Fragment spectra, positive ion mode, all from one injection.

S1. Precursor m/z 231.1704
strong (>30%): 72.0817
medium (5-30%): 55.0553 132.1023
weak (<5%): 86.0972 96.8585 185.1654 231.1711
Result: Composition C11H23N2O3+; not identified further. Class: Carboxylic acids and derivatives.
Fragment ions: 55.0553 = C4H7+; 72.0817 = C4H10N+; 86.0972 = C5H12N+; 132.1023 = C6H14NO2+; 231.1711 = precursor

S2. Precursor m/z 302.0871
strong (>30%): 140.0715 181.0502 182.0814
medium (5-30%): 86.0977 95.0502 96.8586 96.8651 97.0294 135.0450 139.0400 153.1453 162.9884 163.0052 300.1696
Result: Composition C12H16NO8+; not identified further.
Fragment ions: 86.0977 = C5H12N+; 95.0502 = C6H7O+; 97.0294 = C5H5O2+; 135.0450 = C8H7O2+; 139.0400 = C7H7O3+; 140.0715 = C7H10NO2+; 162.9884 = C4H3O7+; 181.0502 = C9H9O4+; 182.0814 = C9H12NO3+

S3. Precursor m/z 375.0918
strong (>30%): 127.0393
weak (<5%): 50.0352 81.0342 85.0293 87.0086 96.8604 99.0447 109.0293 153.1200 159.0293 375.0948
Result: Composition C15H19O11+; not identified further.
Fragment ions: 127.0393 = C6H7O3+; 375.0948 = precursor

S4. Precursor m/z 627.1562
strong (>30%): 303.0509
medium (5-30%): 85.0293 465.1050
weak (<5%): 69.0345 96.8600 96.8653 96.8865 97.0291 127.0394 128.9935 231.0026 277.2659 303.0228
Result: [M+H]+ of C27H30O17: Quercetin 3-O-sophoroside, O=c1c(OC2OC(CO)C(O)C(O)C2OC2OC(CO)C(O)C(O)C2O)c(-c2ccc(O)c(O)c2)oc2cc(O)cc(O)c12, or an isomer much like it. Class: Flavonoids.
Possible structures for C27H30O17 [M+H]+ (probability): 24% q-Gal-glu, O=c1c(OC2OC(CO)C(O)C(O)C2O)c(-c2ccc(O)c(O)c2)oc2cc(OC3OC(CO)C(O)C(O)C3O)cc(O)c12; 7% Quercetin 3-gentiobioside, O=c1c(OC2OC(COC3OC(CO)C(O)C(O)C3O)C(O)C(O)C2O)c(-c2ccc(O)c(O)c2)oc2cc(O)cc(O)c12; 7% Quercetin 3-O-sophoroside, O=c1c(OC2OC(CO)C(O)C(O)C2OC2OC(CO)C(O)C(O)C2O)c(-c2ccc(O)c(O)c2)oc2cc(O)cc(O)c12; 4% Quercetin-3,4'-O-di-beta-glucoside, O=c1c(OC2OC(CO)C(O)C(O)C2O)c(-c2ccc(OC3OC(CO)C(O)C(O)C3O)c(O)c2)oc2cc(O)cc(O)c12; 4% Quercetin 3-beta-laminaribioside, O=c1c(OC2OC(CO)C(O)C(OC3OC(CO)C(O)C(O)C3O)C2O)c(-c2ccc(O)c(O)c2)oc2cc(O)cc(O)c12; 54% none of these
Fragment ions: 85.0293 = C4H5O2+; 303.0509 = C15H11O7+; 465.1050 = C21H21O12+

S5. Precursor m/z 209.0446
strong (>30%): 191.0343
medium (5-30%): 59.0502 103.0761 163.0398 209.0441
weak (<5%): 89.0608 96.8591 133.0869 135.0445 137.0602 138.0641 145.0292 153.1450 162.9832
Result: Likely formula C10H8O5 ([M+H]+, ion C10H9O5+).
Fragment ions: 163.0398 = C9H7O3+; 191.0343 = C10H7O4+; 209.0441 = precursor
